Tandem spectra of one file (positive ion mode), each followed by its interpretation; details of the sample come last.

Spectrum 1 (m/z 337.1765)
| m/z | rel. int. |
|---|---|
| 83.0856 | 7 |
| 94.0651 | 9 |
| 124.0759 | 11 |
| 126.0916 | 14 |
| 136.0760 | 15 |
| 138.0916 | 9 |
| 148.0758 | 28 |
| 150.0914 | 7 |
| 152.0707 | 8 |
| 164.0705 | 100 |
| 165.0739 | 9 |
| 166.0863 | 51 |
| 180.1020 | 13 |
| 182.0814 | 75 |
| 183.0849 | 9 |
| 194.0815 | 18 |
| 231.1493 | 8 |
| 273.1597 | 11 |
Ion C17H25N2O5+, likely [M+H]+ of C17H24N2O5; structure open. Estimated probability 0.81. It comes off at 3.0 min.
Assigned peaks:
273.1597 C16H21N2O2+ (CH2O2 + H2O lost)
231.1493 C14H19N2O+
194.0815 C10H12NO3+
182.0814 C9H12NO3+
180.1020 C10H14NO2+
166.0863 C9H12NO2+
164.0705 C9H10NO2+
152.0707 C8H10NO2+
150.0914 C9H12NO+
148.0758 C9H10NO+
138.0916 C8H12NO+
136.0760 C8H10NO+
126.0916 C7H12NO+
124.0759 C7H10NO+
94.0651 C6H8N+
83.0856 C6H11+

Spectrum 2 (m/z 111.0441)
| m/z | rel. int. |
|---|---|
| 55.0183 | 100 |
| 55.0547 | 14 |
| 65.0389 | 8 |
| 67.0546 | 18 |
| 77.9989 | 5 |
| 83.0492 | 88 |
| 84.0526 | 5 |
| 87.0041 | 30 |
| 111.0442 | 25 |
Composition C6H7O2+; not identified further. Estimated probability 1.00. It comes off at 0.6 min.
Assigned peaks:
111.0442 C6H7O2+ precursor
83.0492 C5H7O+ (CO lost)
67.0546 C5H7+ (CO2 lost)
65.0389 C5H5+ (CH2O2 lost)
55.0547 C4H7+ (C2O2 lost)
55.0183 C3H3O+ (C3H4O lost)

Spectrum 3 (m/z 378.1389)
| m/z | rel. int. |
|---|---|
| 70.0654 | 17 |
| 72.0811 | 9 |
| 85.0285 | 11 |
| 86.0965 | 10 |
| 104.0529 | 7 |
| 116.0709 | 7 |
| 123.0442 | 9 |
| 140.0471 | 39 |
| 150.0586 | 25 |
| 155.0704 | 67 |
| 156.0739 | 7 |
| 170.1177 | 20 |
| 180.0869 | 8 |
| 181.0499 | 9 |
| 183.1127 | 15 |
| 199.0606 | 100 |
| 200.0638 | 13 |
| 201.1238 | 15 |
Composition C15H24NO10+; not identified further. Estimated probability 1.00. It comes off at 0.9 min.
Assigned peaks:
199.0606 C9H11O5+
181.0499 C9H9O4+
180.0869 C6H14NO5+
170.1177 C9H16NO2+
155.0704 C8H11O3+
140.0471 C7H8O3+•
123.0442 C7H7O2+
85.0285 C4H5O2+

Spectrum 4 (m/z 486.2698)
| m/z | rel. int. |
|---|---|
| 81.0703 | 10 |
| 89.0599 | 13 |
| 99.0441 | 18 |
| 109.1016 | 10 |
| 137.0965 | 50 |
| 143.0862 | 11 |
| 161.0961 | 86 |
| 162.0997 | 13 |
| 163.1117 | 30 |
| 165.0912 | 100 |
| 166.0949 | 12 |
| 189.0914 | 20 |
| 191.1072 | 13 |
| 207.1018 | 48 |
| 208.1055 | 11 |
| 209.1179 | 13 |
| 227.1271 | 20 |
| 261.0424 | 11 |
Ion C24H40NO9+, likely [M+NH4]+ of C24H36O9; structure open. Estimated probability 0.92. It comes off at 4.0 min.
Assigned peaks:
227.1271 C12H19O4+
209.1179 C12H17O3+
207.1018 C12H15O3+
191.1072 C12H15O2+
189.0914 C12H13O2+
165.0912 C10H13O2+
163.1117 C11H15O+
161.0961 C11H13O+
143.0862 C11H11+
137.0965 C9H13O+
109.1016 C8H13+
99.0441 C5H7O2+
89.0599 C4H9O2+
81.0703 C6H9+

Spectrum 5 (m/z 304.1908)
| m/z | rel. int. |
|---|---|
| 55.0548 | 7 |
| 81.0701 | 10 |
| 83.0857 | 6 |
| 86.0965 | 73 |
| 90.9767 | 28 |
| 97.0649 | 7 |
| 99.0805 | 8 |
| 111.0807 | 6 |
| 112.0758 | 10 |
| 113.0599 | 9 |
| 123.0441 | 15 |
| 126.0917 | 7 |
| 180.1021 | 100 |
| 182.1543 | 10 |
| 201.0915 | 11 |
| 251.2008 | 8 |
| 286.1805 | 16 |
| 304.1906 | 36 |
Composition C18H26NO3+; not identified further. Estimated probability 0.99. It comes off at 4.1 min.
Assigned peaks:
304.1906 C18H26NO3+ precursor
286.1805 C18H24NO2+ (H2O lost)
201.0915 C13H13O2+
182.1543 C11H20NO+
180.1021 C10H14NO2+
126.0917 C7H12NO+
123.0441 C7H7O2+
113.0599 C6H9O2+
112.0758 C6H10NO+
111.0807 C7H11O+
99.0805 C6H11O+
97.0649 C6H9O+
86.0965 C5H12N+
83.0857 C6H11+
81.0701 C6H9+
55.0548 C4H7+

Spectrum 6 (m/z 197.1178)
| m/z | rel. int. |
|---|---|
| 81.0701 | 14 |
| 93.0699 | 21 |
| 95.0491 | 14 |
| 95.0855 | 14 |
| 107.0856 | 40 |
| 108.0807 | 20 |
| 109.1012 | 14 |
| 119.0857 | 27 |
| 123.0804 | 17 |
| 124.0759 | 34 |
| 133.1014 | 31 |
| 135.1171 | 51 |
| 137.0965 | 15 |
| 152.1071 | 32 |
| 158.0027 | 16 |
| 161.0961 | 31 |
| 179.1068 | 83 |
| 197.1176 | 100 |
[M+H]+ of C11H16O3. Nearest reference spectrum Loliolide, OC1CC(C)(C)C2=CC(=O)OC2(C)C1; the fit is partial, so an isomer is as likely. It comes off at 2.9 min.
Assigned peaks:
197.1176 C11H17O3+ precursor
179.1068 C11H15O2+ (H2O lost)
161.0961 C11H13O+ (2 H2O lost)
137.0965 C9H13O+ (C2H4O2 lost)
135.1171 C10H15+ (CH2O3 lost)
133.1014 C10H13+ (CH2O2 + H2O lost)
123.0804 C8H11O+ (C3H6O2 lost)
119.0857 C9H11+ (C2H6O3 lost)
109.1012 C8H13+ (C3H4O3 lost)
107.0856 C8H11+ (C3H6O3 lost)
95.0855 C7H11+
95.0491 C6H7O+
93.0699 C7H9+
81.0701 C6H9+

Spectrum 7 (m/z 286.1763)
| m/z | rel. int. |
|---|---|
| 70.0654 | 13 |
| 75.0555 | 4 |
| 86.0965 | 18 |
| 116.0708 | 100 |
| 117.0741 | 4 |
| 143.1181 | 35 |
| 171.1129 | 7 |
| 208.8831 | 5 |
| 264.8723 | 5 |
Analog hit: H-Ile-Pro-OH | CCC(C)C(N)C(=O)N1CCCC1C(=O)O | [M+H]+ | delta +57.0215 | +C2H3NO. 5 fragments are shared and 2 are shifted. That gives C13H23N3O4 ([M+H]+). The link is tentative. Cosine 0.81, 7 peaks. It comes off at 1.6 min.
Assigned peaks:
143.1181 C7H15N2O+
116.0708 C5H10NO2+
86.0965 C5H12N+
70.0654 C4H8N+

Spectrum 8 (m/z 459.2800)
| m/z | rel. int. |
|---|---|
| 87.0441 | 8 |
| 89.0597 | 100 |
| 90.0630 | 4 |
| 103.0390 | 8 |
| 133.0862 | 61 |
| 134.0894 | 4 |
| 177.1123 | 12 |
Best structure, with high confidence: decaethylene glycol, OCCOCCOCCOCCOCCOCCOCCOCCOCCOCCO (C20H42O11, [M+H]+). Estimated probability 0.91. It comes off at 2.6 min.
Possible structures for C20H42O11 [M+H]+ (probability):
91% decaethylene glycol, OCCOCCOCCOCCOCCOCCOCCOCCOCCOCCO
9% something else
Assigned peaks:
177.1123 C8H17O4+ (*CCOCCOCCOCCO)
133.0862 C6H13O3+ (*CCOCCOCCO)
103.0390 C4H7O3+
89.0597 C4H9O2+ (*CCOCCO)
87.0441 C4H7O2+

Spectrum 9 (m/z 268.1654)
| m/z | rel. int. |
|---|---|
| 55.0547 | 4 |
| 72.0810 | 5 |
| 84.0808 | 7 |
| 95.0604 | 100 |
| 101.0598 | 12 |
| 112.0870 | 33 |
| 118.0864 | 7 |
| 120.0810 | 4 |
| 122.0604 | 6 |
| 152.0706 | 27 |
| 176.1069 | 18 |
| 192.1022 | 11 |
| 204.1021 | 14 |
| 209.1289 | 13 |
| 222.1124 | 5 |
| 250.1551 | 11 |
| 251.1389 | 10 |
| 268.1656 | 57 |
Ion C13H22N3O3+, likely [M+H]+ of C13H21N3O3; structure open. Likely class: Fatty Acyls. Estimated probability 0.84. It comes off at 1.2 min.
Possible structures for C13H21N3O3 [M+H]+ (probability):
16% O=C(O)CCCCCCC(=O)NCCc1cnc[nH]1 (in silico)
84% something else
Assigned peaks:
268.1656 C13H22N3O3+ precursor
251.1389 C13H19N2O3+ (NH3 lost)
250.1551 C13H20N3O2+ (H2O lost)
222.1124 C12H16NO3+ (CH6N2 lost)
209.1289 C11H17N2O2+ (C2H5NO lost)
204.1021 C12H14NO2+ (CH8N2O lost)
192.1022 C11H14NO2+ (C2H8N2O lost)
176.1069 C11H14NO+ (C2H8N2O2 lost)
152.0706 C8H10NO2+
122.0604 C7H8NO+
120.0810 C8H10N+
118.0864 C5H12NO2+
112.0870 C5H10N3+
101.0598 C5H9O2+
95.0604 C5H7N2+
84.0808 C5H10N+
72.0810 C4H10N+
55.0547 C4H7+

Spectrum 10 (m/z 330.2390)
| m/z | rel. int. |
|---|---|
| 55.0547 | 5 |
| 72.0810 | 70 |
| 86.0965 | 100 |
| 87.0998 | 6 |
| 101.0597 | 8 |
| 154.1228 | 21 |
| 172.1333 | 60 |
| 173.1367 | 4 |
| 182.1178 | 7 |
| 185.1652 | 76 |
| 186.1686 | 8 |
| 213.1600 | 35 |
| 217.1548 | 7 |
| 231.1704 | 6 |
Ion C16H32N3O4+, likely [M+H]+ of C16H31N3O4; structure open. Estimated probability 0.93. It comes off at 2.4 min.
Assigned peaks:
231.1704 C11H23N2O3+ (C5H9NO lost)
217.1548 C10H21N2O3+
213.1600 C11H21N2O2+
185.1652 C10H21N2O+
182.1178 C10H16NO2+
172.1333 C9H18NO2+
154.1228 C9H16NO+
101.0597 C5H9O2+
86.0965 C5H12N+
72.0810 C4H10N+
55.0547 C4H7+

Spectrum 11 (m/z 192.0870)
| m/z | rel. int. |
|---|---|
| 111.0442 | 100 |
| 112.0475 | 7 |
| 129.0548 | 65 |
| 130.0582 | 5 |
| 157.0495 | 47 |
Ion C7H14NO5+, likely [M+NH4]+ of C7H10O5; structure open. Estimated probability 0.99. It comes off at 0.6 min.
Possible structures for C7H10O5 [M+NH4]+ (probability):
34% 4-oxoheptanedioic acid, O=C(O)CCC(=O)CCC(=O)O
5% 2-Oxoheptanedioic acid, O=C(O)CCCCC(=O)C(=O)O
61% something else
Assigned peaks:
157.0495 C7H9O4+ (H2O + NH3 lost)
129.0548 C6H9O3+ (CH5NO2 lost)
111.0442 C6H7O2+ (CH7NO3 lost)

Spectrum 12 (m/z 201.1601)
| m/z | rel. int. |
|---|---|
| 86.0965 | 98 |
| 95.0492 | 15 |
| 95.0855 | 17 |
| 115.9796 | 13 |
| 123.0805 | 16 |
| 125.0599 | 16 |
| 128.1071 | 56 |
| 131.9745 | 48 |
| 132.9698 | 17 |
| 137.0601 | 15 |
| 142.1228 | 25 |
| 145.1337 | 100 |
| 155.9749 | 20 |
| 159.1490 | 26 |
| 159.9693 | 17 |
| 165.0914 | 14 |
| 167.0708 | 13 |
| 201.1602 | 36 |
Ion C10H21N2O2+, likely [M+H]+ of C10H20N2O2; structure open. Estimated probability 0.95. It comes off at 1.4 min.
Possible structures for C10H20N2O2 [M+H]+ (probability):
13% CCC(=O)NCCCCCNC(C)=O (in silico)
87% something else
Assigned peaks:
201.1602 C10H21N2O2+ precursor
159.1490 C8H19N2O+ (C2H2O lost)
145.1337 C7H17N2O+ (C3H4O lost)
142.1228 C8H16NO+ (C2H5NO lost)
128.1071 C7H14NO+ (C3H7NO lost)
123.0805 C8H11O+ (C2H10N2O lost)
95.0855 C7H11+
95.0492 C6H7O+
86.0965 C5H12N+

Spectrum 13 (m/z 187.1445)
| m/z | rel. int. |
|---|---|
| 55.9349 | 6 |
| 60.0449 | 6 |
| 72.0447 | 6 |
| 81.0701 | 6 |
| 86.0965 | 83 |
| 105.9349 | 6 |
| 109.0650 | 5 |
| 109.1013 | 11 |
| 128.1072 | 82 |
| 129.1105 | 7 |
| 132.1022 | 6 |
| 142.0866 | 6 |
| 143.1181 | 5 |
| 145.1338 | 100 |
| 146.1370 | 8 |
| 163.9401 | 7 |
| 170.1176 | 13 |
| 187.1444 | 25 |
Composition C9H19N2O2+; not identified further. Possibly formed in the source. Estimated probability 1.00. It comes off at 0.7 min.
Assigned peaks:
187.1444 C9H19N2O2+ precursor
170.1176 C9H16NO2+ (NH3 lost)
145.1338 C7H17N2O+ (C2H2O lost)
143.1181 C7H15N2O+ (C2H4O lost)
142.0866 C7H12NO2+ (C2H7N lost)
132.1022 C6H14NO2+ (C3H5N lost)
128.1072 C7H14NO+ (C2H5NO lost)
109.1013 C8H13+ (CH6N2O2 lost)
109.0650 C7H9O+ (C2H10N2O lost)
86.0965 C5H12N+
81.0701 C6H9+
72.0447 C3H6NO+
60.0449 C2H6NO+

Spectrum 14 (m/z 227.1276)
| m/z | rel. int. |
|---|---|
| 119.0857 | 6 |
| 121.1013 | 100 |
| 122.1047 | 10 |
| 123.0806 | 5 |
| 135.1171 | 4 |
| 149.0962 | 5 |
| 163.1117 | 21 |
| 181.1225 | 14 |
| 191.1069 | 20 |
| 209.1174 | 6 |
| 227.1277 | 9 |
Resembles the [M+H]+ spectrum of 2-Methyl-3-methoxy-4-phenylbutyric acid (COC(Cc1ccccc1)C(C)C(=O)O, m/z 209.1172); the precursor differs by +H2O. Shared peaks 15, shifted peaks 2. Ion formula C12H19O4+. The scaffold is a hypothesis. It comes off at 2.6 min.
Assigned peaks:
227.1277 C12H19O4+ precursor
209.1174 C12H17O3+ (H2O lost)
191.1069 C12H15O2+ (2 H2O lost)
181.1225 C11H17O2+ (CH2O2 lost)
163.1117 C11H15O+ (CH2O2 + H2O lost)
149.0962 C10H13O+ (C2H6O3 lost)
135.1171 C10H15+ (C2H4O4 lost)
123.0806 C8H11O+
121.1013 C9H13+
119.0857 C9H11+

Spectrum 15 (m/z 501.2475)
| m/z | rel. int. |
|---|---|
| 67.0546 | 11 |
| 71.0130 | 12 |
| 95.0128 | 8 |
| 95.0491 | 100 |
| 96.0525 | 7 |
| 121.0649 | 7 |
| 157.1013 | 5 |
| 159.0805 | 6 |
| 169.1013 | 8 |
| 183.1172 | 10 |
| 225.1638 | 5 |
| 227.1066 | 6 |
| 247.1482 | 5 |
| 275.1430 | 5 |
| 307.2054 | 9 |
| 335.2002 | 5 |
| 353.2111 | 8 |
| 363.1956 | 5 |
Composition C28H37O8+; not identified further. Estimated probability 0.93. It comes off at 3.9 min.
Assigned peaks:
363.1956 C24H27O3+
353.2111 C23H29O3+
335.2002 C23H27O2+
307.2054 C22H27O+
275.1430 C20H19O+
247.1482 C19H19+
227.1066 C15H15O2+
225.1638 C17H21+
183.1172 C14H15+
169.1013 C13H13+
159.0805 C11H11O+
157.1013 C12H13+
121.0649 C8H9O+
95.0491 C6H7O+
95.0128 C5H3O2+
71.0130 C3H3O2+
67.0546 C5H7+

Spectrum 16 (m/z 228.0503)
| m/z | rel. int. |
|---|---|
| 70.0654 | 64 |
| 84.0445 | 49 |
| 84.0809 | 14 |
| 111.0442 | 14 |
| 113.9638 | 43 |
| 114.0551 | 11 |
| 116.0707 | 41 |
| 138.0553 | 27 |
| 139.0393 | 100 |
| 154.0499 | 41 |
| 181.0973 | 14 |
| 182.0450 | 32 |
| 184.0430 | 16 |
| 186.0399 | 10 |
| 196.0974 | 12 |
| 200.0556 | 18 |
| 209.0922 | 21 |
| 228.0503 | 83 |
Ion C9H10NO6+, likely [M+H]+ of C9H9NO6; structure open. Estimated probability 0.74. It comes off at 0.6 min.
Assigned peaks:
228.0503 C9H10NO6+ precursor
200.0556 C8H10NO5+ (CO lost)
186.0399 C7H8NO5+ (C2H2O lost)
182.0450 C8H8NO4+ (CH2O2 lost)
154.0499 C7H8NO3+ (C2H2O3 lost)
139.0393 C7H7O3+ (C2H3NO3 lost)
138.0553 C7H8NO2+ (C2H2O4 lost)
114.0551 C5H8NO2+
111.0442 C6H7O2+
84.0445 C4H6NO+

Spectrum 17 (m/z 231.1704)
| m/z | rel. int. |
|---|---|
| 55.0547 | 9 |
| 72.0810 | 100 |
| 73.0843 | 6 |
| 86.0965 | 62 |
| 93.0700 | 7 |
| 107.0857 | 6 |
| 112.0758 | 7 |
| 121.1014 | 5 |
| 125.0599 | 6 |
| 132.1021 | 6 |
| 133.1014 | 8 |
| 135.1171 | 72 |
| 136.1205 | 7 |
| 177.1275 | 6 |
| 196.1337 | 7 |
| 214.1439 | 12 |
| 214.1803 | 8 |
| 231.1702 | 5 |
Ion C11H23N2O3+, likely [M+H]+ of C11H22N2O3; structure open. Estimated probability 0.97. It comes off at 2.6 min.
Assigned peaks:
231.1702 C11H23N2O3+ precursor
214.1439 C11H20NO3+ (NH3 lost)
196.1337 C11H18NO2+ (H2O + NH3 lost)
135.1171 C10H15+ (CH8N2O3 lost)
133.1014 C10H13+ (CH10N2O3 lost)
132.1021 C6H14NO2+ (C5H9NO lost)
125.0599 C7H9O2+
121.1014 C9H13+
112.0758 C6H10NO+
107.0857 C8H11+
93.0700 C7H9+
86.0965 C5H12N+
72.0810 C4H10N+
55.0547 C4H7+

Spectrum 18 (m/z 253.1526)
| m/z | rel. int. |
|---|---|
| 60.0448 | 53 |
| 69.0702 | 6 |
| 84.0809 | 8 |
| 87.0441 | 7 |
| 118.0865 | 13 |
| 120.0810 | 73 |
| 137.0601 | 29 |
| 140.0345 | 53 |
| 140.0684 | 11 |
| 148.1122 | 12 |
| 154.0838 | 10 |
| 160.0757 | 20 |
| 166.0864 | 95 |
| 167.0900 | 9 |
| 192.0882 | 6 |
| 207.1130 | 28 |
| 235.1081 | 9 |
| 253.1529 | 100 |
Ion C11H22N2NaO3+, likely [M+Na]+ of C11H22N2O3; structure open. Estimated probability 0.95. It comes off at 0.8 min.
Possible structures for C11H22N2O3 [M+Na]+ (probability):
5% ValylIsoleucine, CCC(C)C(NC(=O)C(N)C(C)C)C(=O)O
4% Valylleucine, CC(C)CC(NC(=O)C(N)C(C)C)C(=O)O
3% H-Ile-Val-OH, CCC(C)C(N)C(=O)NC(C(=O)O)C(C)C
3% Leucylvaline, CC(C)CC(N)C(=O)NC(C(=O)O)C(C)C
85% something else
Assigned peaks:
253.1529 C11H22N2NaO3+ precursor
166.0864 C9H12NO2+ (C2H10NNaO lost)
154.0838 C6H13NNaO2+ (C5H9NO lost)
148.1122 C10H14N+
140.0684 C5H11NNaO2+
137.0601 C8H9O2+
120.0810 C8H10N+
118.0865 C5H12NO2+
87.0441 C4H7O2+
84.0809 C5H10N+
69.0702 C5H9+
60.0448 C2H6NO+

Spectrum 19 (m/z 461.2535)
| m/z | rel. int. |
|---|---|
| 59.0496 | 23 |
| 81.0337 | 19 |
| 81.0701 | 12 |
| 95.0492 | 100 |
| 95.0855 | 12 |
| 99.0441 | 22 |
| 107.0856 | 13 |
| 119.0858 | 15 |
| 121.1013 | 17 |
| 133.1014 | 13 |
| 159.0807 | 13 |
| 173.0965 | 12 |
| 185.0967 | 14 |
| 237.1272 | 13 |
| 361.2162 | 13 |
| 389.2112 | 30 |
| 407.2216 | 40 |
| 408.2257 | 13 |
Composition C26H37O7+; not identified further. Estimated probability 0.99. It comes off at 4.0 min.
Assigned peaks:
407.2216 C26H31O4+ (3 H2O lost)
389.2112 C26H29O3+ (H8O4 lost)
361.2162 C25H29O2+
237.1272 C17H17O+
185.0967 C13H13O+
173.0965 C12H13O+
159.0807 C11H11O+
133.1014 C10H13+
121.1013 C9H13+
119.0858 C9H11+
107.0856 C8H11+
99.0441 C5H7O2+
95.0855 C7H11+
95.0492 C6H7O+
81.0701 C6H9+
81.0337 C5H5O+
59.0496 C3H7O+

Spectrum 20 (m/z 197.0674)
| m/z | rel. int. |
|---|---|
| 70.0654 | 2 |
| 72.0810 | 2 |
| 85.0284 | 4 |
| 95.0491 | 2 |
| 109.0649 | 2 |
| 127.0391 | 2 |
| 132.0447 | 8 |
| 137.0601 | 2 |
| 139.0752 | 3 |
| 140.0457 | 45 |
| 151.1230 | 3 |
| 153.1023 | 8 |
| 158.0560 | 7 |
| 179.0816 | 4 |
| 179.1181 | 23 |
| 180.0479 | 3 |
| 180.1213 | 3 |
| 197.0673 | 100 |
Ion C7H9N4O3+, likely [M+H]+ of C7H8N4O3; structure open. Estimated probability 0.94. It comes off at 0.9 min.
Possible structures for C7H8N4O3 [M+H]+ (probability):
21% 1,7-dimethyluric acid, Cn1c(=O)[nH]c2[nH]c(=O)n(C)c2c1=O
4% 1,9-dimethyluric acid, Cn1c(=O)[nH]c2c([nH]c(=O)n2C)c1=O
4% 1,3-dimethyluric acid, Cn1c(=O)c2[nH]c(=O)[nH]c2n(C)c1=O
71% something else
Assigned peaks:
197.0673 C7H9N4O3+ precursor
158.0560 C5H8N3O3+ (C2HN lost)
140.0457 C5H6N3O2+ (C2H3NO lost)
85.0284 C4H5O2+
70.0654 C4H8N+

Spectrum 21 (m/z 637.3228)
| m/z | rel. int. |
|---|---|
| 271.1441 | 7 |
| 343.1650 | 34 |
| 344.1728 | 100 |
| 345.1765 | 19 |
No annotation. It comes off at 3.2 min.

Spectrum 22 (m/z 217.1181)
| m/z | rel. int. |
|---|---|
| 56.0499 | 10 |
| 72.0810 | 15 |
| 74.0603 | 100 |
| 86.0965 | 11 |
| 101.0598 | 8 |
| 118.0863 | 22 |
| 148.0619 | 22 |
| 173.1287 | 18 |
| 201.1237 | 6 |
Composition C9H17N2O4+; not identified further. Estimated probability 0.98. It comes off at 0.4 min.
Assigned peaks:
173.1287 C8H17N2O2+ (CO2 lost)
118.0863 C5H12NO2+ (C4H5NO2 lost)
101.0598 C5H9O2+
86.0965 C5H12N+
74.0603 C3H8NO+
72.0810 C4H10N+
56.0499 C3H6N+

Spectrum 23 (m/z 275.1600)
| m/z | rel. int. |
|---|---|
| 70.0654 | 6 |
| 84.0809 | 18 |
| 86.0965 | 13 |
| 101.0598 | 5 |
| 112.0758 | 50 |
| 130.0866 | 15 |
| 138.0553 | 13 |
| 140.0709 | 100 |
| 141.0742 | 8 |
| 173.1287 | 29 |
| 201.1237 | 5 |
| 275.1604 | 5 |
Ion C12H23N2O5+, likely [M+H]+ of C12H22N2O5; structure open. Likely class: Carboxylic acids and derivatives. Estimated probability 0.86. It comes off at 0.5 min.
Assigned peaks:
275.1604 C12H23N2O5+ precursor
201.1237 C9H17N2O3+ (C3H6O2 lost)
173.1287 C8H17N2O2+
140.0709 C7H10NO2+
138.0553 C7H8NO2+
130.0866 C6H12NO2+
112.0758 C6H10NO+
101.0598 C5H9O2+
86.0965 C5H12N+
84.0809 C5H10N+
70.0654 C4H8N+

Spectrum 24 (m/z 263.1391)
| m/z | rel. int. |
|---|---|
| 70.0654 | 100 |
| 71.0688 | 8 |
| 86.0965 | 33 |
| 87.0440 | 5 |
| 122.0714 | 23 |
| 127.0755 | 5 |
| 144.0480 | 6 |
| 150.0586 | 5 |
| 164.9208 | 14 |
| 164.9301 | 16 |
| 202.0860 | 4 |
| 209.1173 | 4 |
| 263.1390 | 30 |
Ion C14H19N2O3+, likely [M+H]+ of C14H18N2O3; structure open. Estimated probability 0.93. It comes off at 1.4 min.
Possible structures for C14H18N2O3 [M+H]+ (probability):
44% Prolylyphenylalanine, O=C(O)C(Cc1ccccc1)NC(=O)C1CCCN1
56% something else
Assigned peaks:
263.1390 C14H19N2O3+ precursor
209.1173 C12H17O3+ (C2H2N2 lost)
202.0860 C12H12NO2+ (C2H7NO lost)
127.0755 C7H11O2+
87.0440 C4H7O2+
86.0965 C5H12N+
70.0654 C4H8N+

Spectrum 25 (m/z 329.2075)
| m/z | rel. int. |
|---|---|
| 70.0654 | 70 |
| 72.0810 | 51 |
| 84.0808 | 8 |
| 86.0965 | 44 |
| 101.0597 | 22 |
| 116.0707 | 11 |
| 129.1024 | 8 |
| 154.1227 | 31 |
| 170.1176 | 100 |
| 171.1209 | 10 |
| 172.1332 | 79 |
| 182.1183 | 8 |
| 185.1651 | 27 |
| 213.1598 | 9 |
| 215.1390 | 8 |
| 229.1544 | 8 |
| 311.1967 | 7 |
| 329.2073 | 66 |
Ion C16H29N2O5+, likely [M+H]+ of C16H28N2O5; structure open. Estimated probability 0.85. It comes off at 2.3 min.
Assigned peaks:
329.2073 C16H29N2O5+ precursor
311.1967 C16H27N2O4+ (H2O lost)
229.1544 C11H21N2O3+
215.1390 C10H19N2O3+
213.1598 C11H21N2O2+
185.1651 C10H21N2O+
182.1183 C10H16NO2+
172.1332 C9H18NO2+
170.1176 C9H16NO2+
154.1227 C9H16NO+
129.1024 C6H13N2O+
116.0707 C5H10NO2+
101.0597 C5H9O2+
86.0965 C5H12N+
84.0808 C5H10N+
72.0810 C4H10N+
70.0654 C4H8N+

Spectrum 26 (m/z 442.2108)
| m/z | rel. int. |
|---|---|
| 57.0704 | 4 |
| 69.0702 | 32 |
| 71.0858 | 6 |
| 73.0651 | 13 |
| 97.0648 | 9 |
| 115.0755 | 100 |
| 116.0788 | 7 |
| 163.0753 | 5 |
Ion C18H36NO9S+, likely [M+NH4]+ of C18H32O9S; structure open. Estimated probability 0.92. It comes off at 4.3 min.
Assigned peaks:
163.0753 C10H11O2+
115.0755 C6H11O2+
97.0648 C6H9O+
73.0651 C4H9O+
71.0858 C5H11+
69.0702 C5H9+
57.0704 C4H9+

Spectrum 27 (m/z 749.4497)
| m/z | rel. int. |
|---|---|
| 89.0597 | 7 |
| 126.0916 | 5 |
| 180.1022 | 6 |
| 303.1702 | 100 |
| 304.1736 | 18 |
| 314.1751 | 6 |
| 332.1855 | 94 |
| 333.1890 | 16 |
Unknown. It comes off at 4.2 min.

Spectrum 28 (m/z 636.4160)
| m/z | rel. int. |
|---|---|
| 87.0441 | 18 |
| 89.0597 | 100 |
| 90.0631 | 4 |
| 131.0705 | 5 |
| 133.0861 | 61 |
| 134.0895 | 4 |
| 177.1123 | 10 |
Ion C28H62NO14+, likely [M+NH4]+ of C28H58O14; structure open. Estimated probability 0.94. It comes off at 2.8 min.
Possible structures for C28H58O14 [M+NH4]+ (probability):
19% CCOCCOCCOCCOCCOCCOCCOCCOCCOCCOCCOCCOCCOCCO
13% OCCOCCOCCOCCOCCOCCOCCCCOCCOCCOCCOCCOCCOCCO (in silico)
68% something else
Assigned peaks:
177.1123 C8H17O4+
133.0861 C6H13O3+
131.0705 C6H11O3+
89.0597 C4H9O2+
87.0441 C4H7O2+

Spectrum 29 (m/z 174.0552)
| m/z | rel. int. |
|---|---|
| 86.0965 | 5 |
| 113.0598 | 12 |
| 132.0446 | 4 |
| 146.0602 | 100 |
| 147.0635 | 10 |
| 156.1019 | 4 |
Composition C10H8NO2+; not identified further. Estimated probability 0.99. It comes off at 2.5 min.
Possible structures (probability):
9% N-Phenylmaleimide, O=C1C=CC(=O)N1c1ccccc1 as [M+H]+
6% (2-oxo-2,3-dihydro-1H-indol-3-yl)acetic acid, O=C(O)CC1C(O)=Nc2ccccc21 as [M+H-H2O]+
85% something else
Assigned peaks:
146.0602 C9H8NO+ (CO lost)
132.0446 C8H6NO+ (C2H2O lost)

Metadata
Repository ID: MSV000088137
